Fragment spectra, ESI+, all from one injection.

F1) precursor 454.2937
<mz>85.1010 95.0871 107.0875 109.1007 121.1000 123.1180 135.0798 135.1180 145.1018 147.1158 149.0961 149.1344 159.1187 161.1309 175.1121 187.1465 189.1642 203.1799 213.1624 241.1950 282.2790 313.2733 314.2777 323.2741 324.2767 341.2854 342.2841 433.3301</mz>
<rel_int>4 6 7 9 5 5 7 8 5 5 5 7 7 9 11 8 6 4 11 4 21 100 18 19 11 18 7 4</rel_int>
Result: Fragment formulas: 313.2733 C19H37O3+, 282.2790 C18H36NO+, 213.1624 C16H21+, 175.1121 C12H15O+, 135.1180 C10H15+, 109.1007 C8H13+. [M+H]+ of LPE 16:0, C21H44NO7P (rule-based lipid annotation). Observed at 4.8 min.

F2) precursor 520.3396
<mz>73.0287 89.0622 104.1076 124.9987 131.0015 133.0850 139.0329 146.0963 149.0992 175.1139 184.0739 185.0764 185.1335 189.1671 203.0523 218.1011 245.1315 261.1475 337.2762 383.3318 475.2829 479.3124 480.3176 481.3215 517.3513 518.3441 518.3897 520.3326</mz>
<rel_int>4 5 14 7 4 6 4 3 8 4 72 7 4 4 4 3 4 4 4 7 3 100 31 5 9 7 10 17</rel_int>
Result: Main product ions: 479.3124 C24H48O7P+, 184.0739 C5H15NO4P+. Lipid: LPC 18:2 (C26H50NO7P, [M+H]+). Observed at 4.7 min.

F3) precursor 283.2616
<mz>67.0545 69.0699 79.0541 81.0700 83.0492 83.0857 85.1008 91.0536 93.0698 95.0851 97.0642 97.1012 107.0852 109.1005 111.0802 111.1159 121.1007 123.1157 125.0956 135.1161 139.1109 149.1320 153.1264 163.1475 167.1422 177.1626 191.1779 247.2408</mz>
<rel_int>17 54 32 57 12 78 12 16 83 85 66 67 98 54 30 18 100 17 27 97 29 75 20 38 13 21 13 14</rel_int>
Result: Fragment formulas: 135.1161 C10H15+, 121.1007 C9H13+, 107.0852 C8H11+, 95.0851 C7H11+, 93.0698 C7H9+, 83.0857 C6H11+. Composition C18H35O2+; not identified further. Likely class: Fatty Acyls. Observed at 5.6 min.

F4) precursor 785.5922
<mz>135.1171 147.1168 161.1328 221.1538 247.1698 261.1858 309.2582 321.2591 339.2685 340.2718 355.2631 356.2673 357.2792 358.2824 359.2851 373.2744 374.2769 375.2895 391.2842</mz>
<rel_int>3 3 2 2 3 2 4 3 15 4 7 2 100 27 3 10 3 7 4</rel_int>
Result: Fragments: 391.2842 C24H39O4+, 375.2895 C24H39O3+, 373.2744 C24H37O3+, 357.2792 C24H37O2+, 355.2631 C24H35O2+, 339.2685 C24H35O+. Composition C48H81O8+; not identified further. Likely class: Steroids and steroid derivatives. Observed at 3.9 min.
Structure candidates for C24H40O4 [2M+H]+, most likely first: Deoxycholic acid, CC(CCC(=O)O)C1CCC2C3CCC4CC(O)CCC4(C)C3CC(O)C12C: 30% | ChenoDeoxyCholic acid, CC(CCC(=O)O)C1CCC2C3C(O)CC4CC(O)CCC4(C)C3CCC12C: 13% | Hyodeoxycholic acid, CC(CCC(=O)O)C1CCC2C3CC(O)C4CC(O)CCC4(C)C3CCC12C: 5% | CC(CCC(=O)O)C1CCC2C3CCC4CC(O)CCC4(C)C3C(O)CC12C: 4% | 1beta,3alpha-Dihydroxy-5beta-cholan-24-oic Acid, CC(CCC(=O)O)C1CCC2C3CCC4CC(O)CC(O)C4(C)C3CCC12C: 3% | none of these: 45%

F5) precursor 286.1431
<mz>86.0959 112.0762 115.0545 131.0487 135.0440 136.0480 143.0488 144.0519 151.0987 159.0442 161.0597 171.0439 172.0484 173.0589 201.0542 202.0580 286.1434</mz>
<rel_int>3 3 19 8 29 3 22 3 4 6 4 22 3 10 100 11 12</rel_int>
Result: Fragment formulas: 201.0542 C12H9O3+, 135.0440 C8H7O2+. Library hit: Piperine; C17H19NO3; [M+H]+; c12cc(C=CC=CC(=O)N3CCCCC3)ccc1OCO2. Class: Alkaloids and derivatives. Observed at 3.9 min.

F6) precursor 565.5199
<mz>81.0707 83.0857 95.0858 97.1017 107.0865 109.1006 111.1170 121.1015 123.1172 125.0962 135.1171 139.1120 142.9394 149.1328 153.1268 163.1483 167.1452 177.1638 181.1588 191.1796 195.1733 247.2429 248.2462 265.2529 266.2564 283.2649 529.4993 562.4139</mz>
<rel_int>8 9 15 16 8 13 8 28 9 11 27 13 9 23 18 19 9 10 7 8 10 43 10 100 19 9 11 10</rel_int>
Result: Main product ions: 265.2529 C18H33O+, 247.2429 C18H31+. Composition C36H69O4+; not identified further. Likely class: Fatty Acyls. Observed at 7.1 min.

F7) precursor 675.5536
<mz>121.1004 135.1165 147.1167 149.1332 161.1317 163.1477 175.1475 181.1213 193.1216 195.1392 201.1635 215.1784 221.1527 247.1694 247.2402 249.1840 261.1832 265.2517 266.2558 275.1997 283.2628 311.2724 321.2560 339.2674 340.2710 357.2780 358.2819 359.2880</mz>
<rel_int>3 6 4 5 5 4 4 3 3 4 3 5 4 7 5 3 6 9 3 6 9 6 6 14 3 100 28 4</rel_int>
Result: Fragment formulas: 357.2780 C24H37O2+, 339.2674 C24H35O+, 283.2628 C18H35O2+, 275.1997 C18H27O2+, 265.2517 C18H33O+, 247.1694 C16H23O2+. Composition C42H75O6+; not identified further. Likely class: Steroids and steroid derivatives. Observed at 8.6 min.

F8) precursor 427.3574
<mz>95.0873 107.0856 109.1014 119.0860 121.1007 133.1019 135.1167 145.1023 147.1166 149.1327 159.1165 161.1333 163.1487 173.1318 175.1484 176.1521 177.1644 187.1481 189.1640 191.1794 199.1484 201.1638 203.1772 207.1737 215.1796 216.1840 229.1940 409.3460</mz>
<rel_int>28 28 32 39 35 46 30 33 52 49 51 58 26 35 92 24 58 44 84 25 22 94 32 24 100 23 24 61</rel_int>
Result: Main product ions: 409.3460 C29H45O+, 215.1796 C16H23+, 201.1638 C15H21+, 189.1640 C14H21+, 177.1644 C13H21+, 175.1484 C13H19+. Precursor ion composition C29H47O2+; no structure assigned. Observed at 7.0 min.

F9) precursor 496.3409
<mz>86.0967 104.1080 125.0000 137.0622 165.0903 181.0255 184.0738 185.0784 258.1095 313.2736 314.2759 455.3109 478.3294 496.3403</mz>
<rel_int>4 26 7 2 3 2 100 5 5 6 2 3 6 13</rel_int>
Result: Fragment formulas: 313.2736 C19H37O3+, 184.0738 C5H15NO4P+, 125.0000 C2H6O4P+, 104.1080 C5H14NO+. LPC 16:0, C24H50NO7P, [M+H]+; lysophosphatidylcholine by its class-specific fragments. Observed at 4.9 min.

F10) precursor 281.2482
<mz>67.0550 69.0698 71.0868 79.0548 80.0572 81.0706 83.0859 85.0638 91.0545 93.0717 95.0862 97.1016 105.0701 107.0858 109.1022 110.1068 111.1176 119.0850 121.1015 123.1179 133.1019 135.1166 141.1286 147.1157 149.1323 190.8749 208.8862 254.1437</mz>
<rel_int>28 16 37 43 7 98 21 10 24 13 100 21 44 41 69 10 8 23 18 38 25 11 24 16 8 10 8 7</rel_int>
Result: Assigned ions: 95.0862 C7H11+, 81.0706 C6H9+. Composition C18H33O2+; not identified further. Likely class: Fatty Acyls. Observed at 5.8 min.

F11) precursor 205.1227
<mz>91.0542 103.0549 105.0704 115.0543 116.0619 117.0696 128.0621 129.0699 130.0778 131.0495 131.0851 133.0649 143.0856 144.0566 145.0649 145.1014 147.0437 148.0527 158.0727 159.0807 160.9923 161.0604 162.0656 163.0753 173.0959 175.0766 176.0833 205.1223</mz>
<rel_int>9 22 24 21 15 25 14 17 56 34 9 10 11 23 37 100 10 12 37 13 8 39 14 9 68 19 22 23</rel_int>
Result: Composition C13H17O2+; not identified further. Observed at 4.2 min.

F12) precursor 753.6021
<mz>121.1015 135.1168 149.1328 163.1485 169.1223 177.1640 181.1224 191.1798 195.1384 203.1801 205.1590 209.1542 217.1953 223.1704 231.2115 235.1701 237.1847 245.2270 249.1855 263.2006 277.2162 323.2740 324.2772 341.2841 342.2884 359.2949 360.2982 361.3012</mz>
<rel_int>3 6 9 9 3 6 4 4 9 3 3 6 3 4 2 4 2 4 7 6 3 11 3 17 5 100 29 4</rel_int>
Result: Assigned ions: 359.2949 C24H39O2+, 341.2841 C24H37O+, 323.2740 C24H35+, 195.1384 C12H19O2+. Composition C48H81O6+; not identified further. Likely class: Steroids and steroid derivatives. Observed at 5.3 min.

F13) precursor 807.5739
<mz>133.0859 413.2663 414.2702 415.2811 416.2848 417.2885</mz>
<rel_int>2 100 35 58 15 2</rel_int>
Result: Composition C48H80NaO8+; not identified further. Likely class: Steroids and steroid derivatives. Observed at 3.9 min.

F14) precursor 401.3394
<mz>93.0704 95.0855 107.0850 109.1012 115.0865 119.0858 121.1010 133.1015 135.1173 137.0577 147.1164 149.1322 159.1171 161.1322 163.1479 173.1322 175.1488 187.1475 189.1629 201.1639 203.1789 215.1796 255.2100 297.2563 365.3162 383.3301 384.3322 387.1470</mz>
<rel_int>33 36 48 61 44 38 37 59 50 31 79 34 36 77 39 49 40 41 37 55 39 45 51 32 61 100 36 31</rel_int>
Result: Main product ions: 383.3301 C27H43O+, 161.1322 C12H17+, 147.1164 C11H15+, 109.1012 C8H13+. Composition C27H45O2+; not identified further. Likely class: Steroids and steroid derivatives. Observed at 4.4 min.

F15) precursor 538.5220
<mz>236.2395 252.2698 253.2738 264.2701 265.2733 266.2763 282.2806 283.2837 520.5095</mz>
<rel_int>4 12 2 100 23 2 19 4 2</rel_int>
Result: Main product ions: 282.2806 C18H36NO+, 264.2701 C18H34N+, 252.2698 C17H34N+. ceramide; Cer 18:1;O2/16:0; C34H67NO3; [M+H]+. Observed at 9.7 min.

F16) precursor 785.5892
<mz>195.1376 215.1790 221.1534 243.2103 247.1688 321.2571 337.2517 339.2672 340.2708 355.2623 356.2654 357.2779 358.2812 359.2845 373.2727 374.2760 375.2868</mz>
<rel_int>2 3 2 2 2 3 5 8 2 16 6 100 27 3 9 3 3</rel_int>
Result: Fragment formulas: 373.2727 C24H37O3+, 357.2779 C24H37O2+, 355.2623 C24H35O2+, 339.2672 C24H35O+. Composition C48H81O8+; not identified further. Likely class: Steroids and steroid derivatives. Observed at 4.3 min.

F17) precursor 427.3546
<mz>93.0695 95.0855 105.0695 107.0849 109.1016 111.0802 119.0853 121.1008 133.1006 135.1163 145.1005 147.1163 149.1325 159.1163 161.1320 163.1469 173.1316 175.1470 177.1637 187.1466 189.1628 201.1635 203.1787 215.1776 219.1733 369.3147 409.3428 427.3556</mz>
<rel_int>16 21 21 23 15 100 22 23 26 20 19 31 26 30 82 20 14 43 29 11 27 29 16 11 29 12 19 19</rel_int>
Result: Main product ions: 175.1470 C13H19+, 161.1320 C12H17+, 111.0802 C7H11O+. Composition C29H47O2+; not identified further. Observed at 5.0 min.

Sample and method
This injection: a blank or control run
